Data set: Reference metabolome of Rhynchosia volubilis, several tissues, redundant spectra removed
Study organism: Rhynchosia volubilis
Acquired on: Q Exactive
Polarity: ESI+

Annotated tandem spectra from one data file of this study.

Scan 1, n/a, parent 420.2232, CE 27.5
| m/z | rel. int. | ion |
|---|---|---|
| 241.144 | 100 | C13H21O4+ (loss of C6H13NO5) |
| 223.133 | 52 | C13H19O3+ (loss of C6H15NO6) |
| 81.034 | 47 | C5H5O+ |
| 81.071 | 38 | C6H9+ |
| 67.055 | 26 | C5H7+ |
| 93.070 | 19 | C7H9+ |
| 273.127 | 16 |  |
| 95.086 | 15 | C7H11+ |
| 85.029 | 14 | C4H5O2+ |
| 95.050 | 14 | C6H7O+ |
Assignment: Ion C19H34NO9+, likely [M+NH4]+ of C19H30O9; structure open.

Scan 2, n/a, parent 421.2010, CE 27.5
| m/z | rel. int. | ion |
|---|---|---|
| 365.139 | 100 | C22H21O5+ (loss of C4H8) |
| 231.065 | 95 | C13H11O4+ (loss of C13H18O) |
| 249.076 | 74 | C13H13O5+ (loss of C13H16) |
| 347.128 | 52 | C22H19O4+ (loss of C4H10O) |
| 135.081 | 50 | C9H11O+ |
| 167.034 | 49 | C8H7O4+ |
| 189.018 | 43 |  |
| 193.050 | 25 | C10H9O4+ |
| 189.055 | 21 | C11H9O3+ |
| 421.201 | 20 | C26H29O5+ (precursor) |
Assignment: Ion formula C26H29O5+; adduct and structure open.

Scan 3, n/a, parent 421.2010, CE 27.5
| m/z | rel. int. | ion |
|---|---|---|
| 231.065 | 100 | C13H11O4+ (loss of C13H18O) |
| 365.139 | 85 | C22H21O5+ (loss of C4H8) |
| 135.081 | 35 | C9H11O+ |
| 249.076 | 33 | C13H13O5+ (loss of C13H16) |
| 189.018 | 29 |  |
| 287.128 | 19 | C17H19O4+ (loss of C9H10O) |
| 189.055 | 16 | C11H9O3+ |
| 207.029 | 12 | C10H7O5+ |
| 257.081 | 8 | C15H13O4+ (loss of C11H16O) |
| 421.202 | 7 | C26H29O5+ (precursor) |
Assignment: Ion C26H29O5+, likely [M+H]+ of C26H28O5; structure open.

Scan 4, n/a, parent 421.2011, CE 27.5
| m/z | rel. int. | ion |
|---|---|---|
| 231.065 | 100 | C13H11O4+ (loss of C13H18O) |
| 365.139 | 64 | C22H21O5+ (loss of C4H8) |
| 135.081 | 39 | C9H11O+ |
| 249.076 | 39 | C13H13O5+ (loss of C13H16) |
| 189.018 | 32 |  |
| 287.128 | 27 | C17H19O4+ (loss of C9H10O) |
| 329.212 | 15 |  |
| 189.055 | 15 | C11H9O3+ |
| 207.029 | 13 | C10H7O5+ |
| 95.050 | 12 | C6H7O+ |
Assignment: Ion C26H29O5+, likely [M+H]+ of C26H28O5; structure open.

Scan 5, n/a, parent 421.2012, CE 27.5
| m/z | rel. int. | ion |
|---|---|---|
| 231.065 | 100 | C13H11O4+ (loss of C13H18O) |
| 365.139 | 65 | C22H21O5+ (loss of C4H8) |
| 135.081 | 27 | C9H11O+ |
| 189.018 | 25 |  |
| 195.029 | 24 | C9H7O5+ |
| 249.076 | 19 | C13H13O5+ (loss of C13H16) |
| 287.128 | 18 | C17H19O4+ (loss of C9H10O) |
| 177.018 | 18 | C9H5O4+ |
| 233.081 | 16 | C13H13O4+ (loss of C13H16O) |
| 109.029 | 11 | C6H5O2+ |
Assignment: Ion C26H29O5+, likely [M+H]+ of C26H28O5; structure open.

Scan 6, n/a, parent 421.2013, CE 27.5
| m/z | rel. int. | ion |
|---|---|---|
| 231.065 | 100 | C13H11O4+ (loss of C13H18O) |
| 365.139 | 54 | C22H21O5+ (loss of C4H8) |
| 135.081 | 42 | C9H11O+ |
| 249.076 | 36 | C13H13O5+ (loss of C13H16) |
| 189.018 | 28 |  |
| 287.128 | 24 | C17H19O4+ (loss of C9H10O) |
| 189.055 | 15 | C11H9O3+ |
| 207.029 | 13 | C10H7O5+ |
| 117.070 | 6 | C9H9+ |
| 121.065 | 6 | C8H9O+ |
Assignment: Ion C26H29O5+, likely [M+H]+ of C26H28O5; structure open.

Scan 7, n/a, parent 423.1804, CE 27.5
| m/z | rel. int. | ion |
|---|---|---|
| 69.071 | 100 | C5H9+ |
| 423.180 | 99 | C25H27O6+ (precursor) |
| 355.118 | 69 | C20H19O6+ (loss of C5H8) |
| 299.055 | 36 | C16H11O6+ (loss of C9H16) |
| 287.055 | 22 | C15H11O6+ (loss of C10H16) |
| 289.107 | 20 | C16H17O5+ (loss of C9H10O) |
| 67.055 | 18 | C5H7+ |
| 79.055 | 12 | C6H7+ |
| 81.071 | 10 | C6H9+ |
| 109.102 | 9 | C8H13+ |
Assignment: Ion C25H27O6+, likely [M+H]+ of C25H26O6; structure open.
Ranked candidates for C25H26O6 [M+H]+: CC(C)=CCCC(C)=CCc1cc(-c2oc3cc(O)cc(O)c3c(=O)c2O)ccc1O: 7%; C=CC(C)(C)c1cc(-c2coc3cc(O)cc(O)c3c2=O)c(CC=C(C)C)c(O)c1O: 6%; CC(C)=CCCC(C)=CCc1cc(-c2coc3cc(O)cc(O)c3c2=O)cc(O)c1O: 4%; something else: 83%

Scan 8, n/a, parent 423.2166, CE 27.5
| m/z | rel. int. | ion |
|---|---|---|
| 233.081 | 100 | C13H13O4+ (loss of C13H18O) |
| 349.144 | 43 | C22H21O4+ (loss of C4H10O) |
| 271.133 | 40 | C17H19O3+ (loss of C9H12O2) |
| 405.207 | 28 | C26H29O4+ (loss of H2O) |
| 187.076 | 26 | C12H11O2+ |
| 179.034 | 24 | C9H7O4+ |
| 215.070 | 18 | C13H11O3+ |
| 91.055 | 18 | C7H7+ |
| 235.060 | 15 | C12H11O5+ (loss of C14H20) |
| 159.081 | 14 | C11H11O+ |
Assignment: Best ion formula, uncertain: C26H31O5+.

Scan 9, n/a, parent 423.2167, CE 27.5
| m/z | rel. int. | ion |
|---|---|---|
| 179.034 | 100 | C9H7O4+ |
| 217.086 | 45 | C13H13O3+ |
| 351.159 | 28 | C22H23O4+ (loss of C4H8O) |
| 423.217 | 24 | C26H31O5+ (precursor) |
| 251.092 | 22 | C13H15O5+ (loss of C13H16) |
| 161.023 | 21 | C9H5O3+ |
| 295.097 | 18 | C18H15O4+ (loss of C8H16O) |
| 289.144 | 17 | C17H21O4+ (loss of C9H10O) |
| 405.206 | 17 | C26H29O4+ (loss of H2O) |
| 233.081 | 16 | C13H13O4+ (loss of C13H18O) |
Assignment: Ion formula C26H31O5+; adduct and structure open.

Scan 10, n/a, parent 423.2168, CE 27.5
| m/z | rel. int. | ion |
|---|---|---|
| 167.034 | 100 | C8H7O4+ |
| 149.024 | 82 | C8H5O3+ |
| 283.097 | 58 | C17H15O4+ (loss of C9H16O) |
| 161.060 | 22 | C10H9O2+ |
| 67.055 | 17 | C5H7+ |
| 235.060 | 14 | C12H11O5+ (loss of C14H20) |
| 109.102 | 13 | C8H13+ |
| 323.129 | 11 | C20H19O4+ (loss of C6H12O) |
| 81.071 | 10 | C6H9+ |
| 405.207 | 9 | C26H29O4+ (loss of H2O) |
Assignment: Ion formula C26H31O5+; adduct and structure open.

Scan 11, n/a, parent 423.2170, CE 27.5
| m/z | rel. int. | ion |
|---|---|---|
| 179.034 | 100 | C9H7O4+ |
| 233.081 | 98 | C13H13O4+ (loss of C13H18O) |
| 367.154 | 80 | C22H23O5+ (loss of C4H8) |
| 215.071 | 65 | C13H11O3+ |
| 423.217 | 28 | C26H31O5+ (precursor) |
| 251.092 | 22 | C13H15O5+ (loss of C13H16) |
| 65.039 | 16 | C5H5+ |
| 93.034 | 12 | C6H5O+ |
| 161.024 | 11 | C9H5O3+ |
| 197.060 | 9 | C13H9O2+ |
Assignment: Ion C26H31O5+, likely [M+H]+ of C26H30O5; structure open.

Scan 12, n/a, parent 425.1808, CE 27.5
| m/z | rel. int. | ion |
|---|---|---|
| 215.107 | 100 | C14H15O2+ |
| 245.117 | 99 | C15H17O3+ (loss of C6H12O6) |
| 227.106 | 72 | C15H15O2+ (loss of C6H14O7) |
| 135.081 | 63 | C9H11O+ |
| 199.112 | 58 | C14H15O+ |
| 83.050 | 43 | C5H7O+ |
| 203.107 | 27 | C13H15O2+ |
| 233.117 | 27 | C14H17O3+ (loss of C7H12O6) |
| 263.129 | 22 | C15H19O4+ (loss of C6H10O5) |
| 187.112 | 20 | C13H15O+ |
Assignment: Ion C21H29O9+, likely [M+H]+ of C21H28O9; structure open. Likely class: Prenol lipids.
Ranked candidates for C21H28O9 [M+H]+: CC(C=CC1(O)C(C)=CC(=O)CC1(C)COC(=O)CC(C)(O)CC(=O)O)=CC(=O)O: 43%; CC(C=CC1(O)C(C)=CC(=O)CC1(C)CO)=CC(=O)OC(C)(CC(=O)O)CC(=O)O: 10%; something else: 47%

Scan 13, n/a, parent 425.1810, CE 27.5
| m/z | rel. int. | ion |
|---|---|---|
| 245.117 | 100 | C15H17O3+ (loss of C6H12O6) |
| 215.107 | 98 | C14H15O2+ |
| 135.081 | 70 | C9H11O+ |
| 227.107 | 70 | C15H15O2+ (loss of C6H14O7) |
| 199.112 | 63 | C14H15O+ |
| 83.050 | 48 | C5H7O+ |
| 203.106 | 36 | C13H15O2+ |
| 263.127 | 32 |  |
| 233.118 | 32 | C14H17O3+ (loss of C7H12O6) |
| 173.096 | 27 | C12H13O+ |
Assignment: Ion C21H29O9+, likely [M+H]+ of C21H28O9; structure open. Likely class: Prenol lipids.
Ranked candidates for C21H28O9 [M+H]+: CC(C=CC1(O)C(C)=CC(=O)CC1(C)COC(=O)CC(C)(O)CC(=O)O)=CC(=O)O: 43%; CC(C=CC1(O)C(C)=CC(=O)CC1(C)CO)=CC(=O)OC(C)(CC(=O)O)CC(=O)O: 10%; something else: 47%

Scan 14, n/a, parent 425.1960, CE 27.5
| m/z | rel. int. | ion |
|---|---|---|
| 153.018 | 100 | C7H5O4+ |
| 333.112 | 92 |  |
| 351.123 | 50 | C21H19O5+ (loss of C4H10O) |
| 199.112 | 22 | C14H15O+ |
| 149.024 | 21 | C8H5O3+ |
| 179.034 | 19 | C9H7O4+ |
| 318.088 | 10 |  |
| 173.097 | 10 | C12H13O+ |
| 167.034 | 10 | C8H7O4+ |
| 165.018 | 9 | C8H5O4+ |
Assignment: Best ion formula, uncertain: C25H29O6+. Likely class: Flavonoids.

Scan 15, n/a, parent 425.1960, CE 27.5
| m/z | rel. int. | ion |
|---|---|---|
| 219.065 | 100 | C12H11O4+ |
| 153.018 | 26 | C7H5O4+ |
| 177.019 | 12 | C9H5O4+ |
| 165.019 | 10 | C8H5O4+ |
| 407.186 | 10 | C25H27O5+ (loss of H2O) |
| 369.134 | 10 | C21H21O6+ (loss of C4H8) |
| 351.123 | 10 | C21H19O5+ (loss of C4H10O) |
| 149.024 | 8 | C8H5O3+ |
| 109.065 | 8 | C7H9O+ |
| 81.071 | 8 | C6H9+ |
Assignment: Ion formula C25H29O6+; adduct and structure open.

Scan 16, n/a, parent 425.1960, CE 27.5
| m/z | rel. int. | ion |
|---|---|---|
| 219.065 | 100 | C12H11O4+ |
| 281.081 | 31 | C17H13O4+ (loss of C8H16O2) |
| 149.024 | 28 | C8H5O3+ |
| 165.019 | 27 | C8H5O4+ |
| 147.044 | 23 | C9H7O2+ |
| 109.102 | 20 | C8H13+ |
| 167.034 | 17 | C8H7O4+ |
| 177.018 | 14 | C9H5O4+ |
| 161.023 | 11 | C9H5O3+ |
| 81.071 | 11 | C6H9+ |
Assignment: Ion formula C25H29O6+; adduct and structure open.

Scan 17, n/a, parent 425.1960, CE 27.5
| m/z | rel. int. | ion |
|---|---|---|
| 165.018 | 100 | C8H5O4+ |
| 353.138 | 71 | C21H21O5+ (loss of C4H8O) |
| 183.029 | 35 | C8H7O5+ |
| 269.117 | 34 | C17H17O3+ (loss of C8H12O3) |
| 237.076 | 31 | C12H13O5+ (loss of C13H16O) |
| 147.044 | 26 | C9H7O2+ |
| 389.175 | 19 | C25H25O4+ (loss of 2 H2O) |
| 119.049 | 10 | C8H7O+ |
| 193.050 | 9 | C10H9O4+ |
| 425.197 | 9 | C25H29O6+ (precursor) |
Assignment: Ion formula C25H29O6+; adduct and structure open.

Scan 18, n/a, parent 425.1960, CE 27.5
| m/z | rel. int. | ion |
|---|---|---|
| 149.024 | 100 | C8H5O3+ |
| 407.186 | 94 | C25H27O5+ (loss of H2O) |
| 167.034 | 75 | C8H7O4+ |
| 351.123 | 72 | C21H19O5+ (loss of C4H10O) |
| 147.044 | 67 | C9H7O2+ |
| 231.065 | 61 | C13H11O4+ (loss of C12H18O2) |
| 179.034 | 55 | C9H7O4+ |
| 129.070 | 48 | C10H9+ |
| 287.128 | 44 | C17H19O4+ (loss of C8H10O2) |
| 269.118 | 44 | C17H17O3+ (loss of C8H12O3) |
Assignment: Ion formula C25H29O6+; adduct and structure open.

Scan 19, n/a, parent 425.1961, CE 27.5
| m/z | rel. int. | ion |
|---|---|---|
| 167.034 | 100 | C8H7O4+ |
| 149.023 | 79 | C8H5O3+ |
| 285.076 | 52 | C16H13O5+ (loss of C9H16O) |
| 147.044 | 11 | C9H7O2+ |
| 289.143 | 10 | C17H21O4+ (loss of C8H8O2) |
| 165.018 | 9 | C8H5O4+ |
| 407.186 | 9 | C25H27O5+ (loss of H2O) |
| 425.197 | 7 | C25H29O6+ (precursor) |
| 271.133 | 7 | C17H19O3+ (loss of C8H10O3) |
| 181.014 | 7 | C8H5O5+ |
Assignment: Ion formula C25H29O6+; adduct and structure open.

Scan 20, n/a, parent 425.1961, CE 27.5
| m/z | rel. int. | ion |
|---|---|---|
| 165.018 | 100 | C8H5O4+ |
| 167.034 | 37 | C8H7O4+ |
| 351.123 | 34 | C21H19O5+ (loss of C4H10O) |
| 149.024 | 31 | C8H5O3+ |
| 183.029 | 29 | C8H7O5+ |
| 369.133 | 22 | C21H21O6+ (loss of C4H8) |
| 153.018 | 17 | C7H5O4+ |
| 195.029 | 12 | C9H7O5+ |
| 177.018 | 10 | C9H5O4+ |
| 249.075 | 9 | C13H13O5+ (loss of C12H16O) |
Assignment: Ion formula C25H29O6+; adduct and structure open.

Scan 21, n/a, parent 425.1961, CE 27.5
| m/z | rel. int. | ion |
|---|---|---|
| 237.076 | 100 | C12H13O5+ (loss of C13H16O) |
| 165.018 | 90 | C8H5O4+ |
| 219.065 | 53 | C12H11O4+ |
| 425.196 | 45 | C25H29O6+ (precursor) |
| 183.029 | 25 | C8H7O5+ |
| 353.139 | 24 | C21H21O5+ (loss of C4H8O) |
| 153.018 | 22 | C7H5O4+ |
| 407.186 | 20 | C25H27O5+ (loss of H2O) |
| 177.018 | 14 | C9H5O4+ |
| 68.998 | 13 | C3HO2+ |
Assignment: Ion formula C25H29O6+; adduct and structure open.

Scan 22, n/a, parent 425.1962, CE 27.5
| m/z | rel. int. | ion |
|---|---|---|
| 181.013 | 100 | C8H5O5+ |
| 199.024 | 94 | C8H7O6+ |
| 301.071 | 64 | C16H13O6+ (loss of C9H16) |
| 83.014 | 37 | C4H3O2+ |
| 147.044 | 35 | C9H7O2+ |
| 369.134 | 32 | C21H21O6+ (loss of C4H8) |
| 165.019 | 21 | C8H5O4+ |
| 167.034 | 12 | C8H7O4+ |
| 183.029 | 11 | C8H7O5+ |
| 119.050 | 10 | C8H7O+ |
Assignment: Ion C25H29O6+, likely [M+H]+ of C25H28O6; structure open. Likely class: Flavonoids.

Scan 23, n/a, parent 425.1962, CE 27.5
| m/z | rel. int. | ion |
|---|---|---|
| 153.018 | 100 | C7H5O4+ |
| 369.134 | 44 | C21H21O6+ (loss of C4H8) |
| 351.123 | 43 | C21H19O5+ (loss of C4H10O) |
| 425.197 | 29 | C25H29O6+ (precursor) |
| 69.071 | 25 | C5H9+ |
| 333.112 | 23 |  |
| 179.034 | 15 | C9H7O4+ |
| 165.018 | 13 | C8H5O4+ |
| 199.112 | 13 | C14H15O+ |
| 279.065 | 10 | C17H11O4+ (loss of C8H18O2) |
Assignment: Ion formula C25H29O6+; adduct and structure open. Likely class: Flavonoids.

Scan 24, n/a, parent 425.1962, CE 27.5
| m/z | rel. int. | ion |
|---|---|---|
| 425.196 | 100 | C25H29O6+ (precursor) |
| 149.023 | 96 | C8H5O3+ |
| 167.034 | 90 | C8H7O4+ |
| 389.175 | 72 | C25H25O4+ (loss of 2 H2O) |
| 407.186 | 52 | C25H27O5+ (loss of H2O) |
| 287.128 | 51 | C17H19O4+ (loss of C8H10O2) |
| 147.044 | 47 | C9H7O2+ |
| 227.070 | 32 | C14H11O3+ (loss of C11H18O3) |
| 269.081 | 31 | C16H13O4+ (loss of C9H16O2) |
| 269.118 | 30 | C17H17O3+ (loss of C8H12O3) |
Assignment: Ion formula C25H29O6+; adduct and structure open.

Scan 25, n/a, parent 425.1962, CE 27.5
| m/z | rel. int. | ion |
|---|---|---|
| 165.018 | 100 | C8H5O4+ |
| 153.018 | 53 | C7H5O4+ |
| 351.123 | 50 | C21H19O5+ (loss of C4H10O) |
| 333.113 | 47 |  |
| 425.196 | 37 | C25H29O6+ (precursor) |
| 167.034 | 35 | C8H7O4+ |
| 149.023 | 33 | C8H5O3+ |
| 183.029 | 25 | C8H7O5+ |
| 407.186 | 23 | C25H27O5+ (loss of H2O) |
| 369.133 | 22 |  |
Assignment: Ion formula C25H29O6+; adduct and structure open.

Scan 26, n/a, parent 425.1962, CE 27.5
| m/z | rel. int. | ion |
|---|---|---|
| 149.024 | 100 | C8H5O3+ |
| 195.029 | 89 | C9H7O5+ |
| 233.081 | 71 | C13H13O4+ (loss of C12H16O2) |
| 167.034 | 61 | C8H7O4+ |
| 147.044 | 52 | C9H7O2+ |
| 269.117 | 50 | C17H17O3+ (loss of C8H12O3) |
| 407.186 | 49 | C25H27O5+ (loss of H2O) |
| 389.175 | 45 | C25H25O4+ (loss of 2 H2O) |
| 215.070 | 37 | C13H11O3+ |
| 269.081 | 36 | C16H13O4+ (loss of C9H16O2) |
Assignment: Ion formula C25H29O6+; adduct and structure open.

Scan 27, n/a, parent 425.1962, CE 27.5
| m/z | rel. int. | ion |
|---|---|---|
| 149.024 | 100 | C8H5O3+ |
| 167.034 | 74 | C8H7O4+ |
| 425.197 | 74 | C25H29O6+ (precursor) |
| 389.175 | 71 | C25H25O4+ (loss of 2 H2O) |
| 147.044 | 44 | C9H7O2+ |
| 269.118 | 34 | C17H17O3+ (loss of C8H12O3) |
| 227.070 | 32 | C14H11O3+ (loss of C11H18O3) |
| 269.082 | 32 | C16H13O4+ (loss of C9H16O2) |
| 179.034 | 30 | C9H7O4+ |
| 287.128 | 28 | C17H19O4+ (loss of C8H10O2) |
Assignment: Ion formula C25H29O6+; adduct and structure open.

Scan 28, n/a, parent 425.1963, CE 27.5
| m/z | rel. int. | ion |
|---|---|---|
| 165.018 | 100 | C8H5O4+ |
| 285.076 | 18 | C16H13O5+ (loss of C9H16O) |
| 183.029 | 14 | C8H7O5+ |
| 181.013 | 12 | C8H5O5+ |
| 163.003 | 5 |  |
Assignment: Ion C25H29O6+, likely [M+H]+ of C25H28O6; structure open.

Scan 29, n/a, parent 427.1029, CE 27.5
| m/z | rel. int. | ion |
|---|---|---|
| 325.071 | 100 | C18H13O6+ (loss of C4H6O3) |
| 379.081 | 96 | C21H15O7+ (loss of CH4O2) |
| 409.092 | 94 | C22H17O8+ (loss of H2O) |
| 391.081 | 71 | C22H15O7+ (loss of 2 H2O) |
| 295.060 | 69 | C17H11O5+ (loss of C5H8O4) |
| 427.103 | 53 | C22H19O9+ (precursor) |
| 121.029 | 48 | C7H5O2+ |
| 351.086 | 39 | C20H15O6+ (loss of C2H4O3) |
| 337.071 | 36 | C19H13O6+ (loss of C3H6O3) |
| 321.076 | 33 | C19H13O5+ (loss of C3H6O4) |
Assignment: Formula only (level 4): ion C22H19O9+; adduct uncertain.

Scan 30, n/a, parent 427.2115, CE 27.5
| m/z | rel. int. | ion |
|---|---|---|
| 149.023 | 100 | C8H5O3+ |
| 167.034 | 64 | C8H7O4+ |
| 269.081 | 48 | C16H13O4+ (loss of C9H18O2) |
| 289.144 | 11 | C17H21O4+ (loss of C8H10O2) |
| 391.191 | 7 | C25H27O4+ (loss of 2 H2O) |
| 271.134 | 7 | C17H19O3+ (loss of C8H12O3) |
Assignment: Ion formula C25H31O6+; adduct and structure open.

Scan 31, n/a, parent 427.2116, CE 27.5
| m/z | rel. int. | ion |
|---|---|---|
| 149.023 | 100 | C8H5O3+ |
| 167.034 | 56 | C8H7O4+ |
| 269.081 | 44 | C16H13O4+ (loss of C9H18O2) |
| 147.044 | 31 | C9H7O2+ |
| 409.201 | 18 | C25H29O5+ (loss of H2O) |
| 289.144 | 11 | C17H21O4+ (loss of C8H10O2) |
Assignment: Ion formula C25H31O6+; adduct and structure open.

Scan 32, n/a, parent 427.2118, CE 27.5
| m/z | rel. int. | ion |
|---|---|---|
| 137.023 | 100 | C7H5O3+ |
| 269.080 | 17 | C16H13O4+ (loss of C9H18O2) |
| 199.076 | 9 | C13H11O2+ |
| 227.070 | 8 | C14H11O3+ |
| 409.202 | 7 | C25H29O5+ (loss of H2O) |
| 391.191 | 6 | C25H27O4+ (loss of 2 H2O) |
| 251.071 | 5 | C16H11O3+ (loss of C9H20O3) |
| 223.075 | 4 | C15H11O2+ |
Assignment: Ion formula C25H31O6+; adduct and structure open.

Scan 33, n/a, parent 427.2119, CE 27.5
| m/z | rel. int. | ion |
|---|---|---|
| 167.034 | 100 | C8H7O4+ |
| 149.023 | 92 | C8H5O3+ |
| 269.081 | 65 | C16H13O4+ (loss of C9H18O2) |
| 409.199 | 23 |  |
| 56.966 | 11 |  |
| 81.070 | 10 | C6H9+ |
| 391.185 | 9 |  |
| 95.086 | 9 | C7H11+ |
| 93.070 | 8 | C7H9+ |
| 371.076 | 7 |  |
Assignment: Ion C25H31O6+, likely [M+H]+ of C25H30O6; structure open.

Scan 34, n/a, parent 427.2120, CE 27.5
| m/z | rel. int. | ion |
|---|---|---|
| 165.019 | 100 | C8H5O4+ |
| 353.139 | 61 | C21H21O5+ (loss of C4H10O) |
| 183.029 | 39 | C8H7O5+ |
| 193.050 | 10 | C10H9O4+ |
| 167.034 | 9 | C8H7O4+ |
| 141.018 | 6 | C6H5O4+ |
| 189.128 | 5 | C13H17O+ |
| 149.024 | 5 | C8H5O3+ |
| 409.200 | 5 |  |
Assignment: Ion formula C25H31O6+; adduct and structure open.

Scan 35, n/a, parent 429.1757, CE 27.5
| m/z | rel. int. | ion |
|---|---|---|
| 163.112 | 100 | C11H15O+ |
| 85.029 | 41 | C4H5O2+ |
| 127.039 | 38 | C6H7O3+ |
| 69.034 | 23 | C4H5O+ |
| 81.034 | 22 | C5H5O+ |
| 109.029 | 21 | C6H5O2+ |
| 87.008 | 18 | C3H3O3+ |
| 97.029 | 16 | C5H5O2+ |
| 95.050 | 15 | C6H7O+ |
| 145.101 | 15 | C11H13+ |
Assignment: Ion C20H29O10+, likely [M+H]+ of C20H28O10; structure open.

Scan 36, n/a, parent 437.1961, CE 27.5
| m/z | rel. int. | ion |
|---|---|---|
| 161.060 | 100 | C10H9O2+ |
| 133.065 | 35 | C9H9O+ |
| 121.065 | 34 | C8H9O+ |
| 303.123 | 28 | C17H19O5+ (loss of C9H10O) |
| 165.091 | 28 | C10H13O2+ |
| 285.112 | 26 | C17H17O4+ (loss of C9H12O2) |
| 437.197 | 20 | C26H29O6+ (precursor) |
| 419.186 | 18 | C26H27O5+ (loss of H2O) |
| 67.055 | 17 | C5H7+ |
| 217.122 | 14 | C14H17O2+ |
Assignment: Ion formula C26H29O6+; adduct and structure open.

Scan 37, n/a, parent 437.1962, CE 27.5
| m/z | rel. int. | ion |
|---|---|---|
| 235.060 | 100 | C12H11O5+ |
| 161.060 | 97 | C10H9O2+ |
| 133.065 | 29 | C9H9O+ |
| 369.134 | 21 | C21H21O6+ (loss of C5H8) |
| 181.013 | 17 | C8H5O5+ |
| 285.113 | 16 | C17H17O4+ (loss of C9H12O2) |
| 121.065 | 12 | C8H9O+ |
| 199.024 | 12 | C8H7O6+ |
| 437.194 | 11 | C26H29O6+ (precursor) |
| 67.055 | 11 | C5H7+ |
Assignment: Best ion formula, uncertain: C26H29O6+.

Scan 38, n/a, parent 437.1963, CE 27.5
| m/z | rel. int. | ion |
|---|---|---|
| 161.060 | 100 | C10H9O2+ |
| 303.123 | 82 | C17H19O5+ (loss of C9H10O) |
| 285.112 | 68 | C17H17O4+ (loss of C9H12O2) |
| 321.134 | 42 | C17H21O6+ (loss of C9H8) |
| 133.065 | 34 | C9H9O+ |
| 189.127 | 33 | C13H17O+ |
| 121.065 | 30 | C8H9O+ |
| 249.076 | 24 | C13H13O5+ (loss of C13H16O) |
| 163.075 | 21 | C10H11O2+ |
| 135.081 | 19 | C9H11O+ |
Assignment: Ion formula C26H29O6+; adduct and structure open.
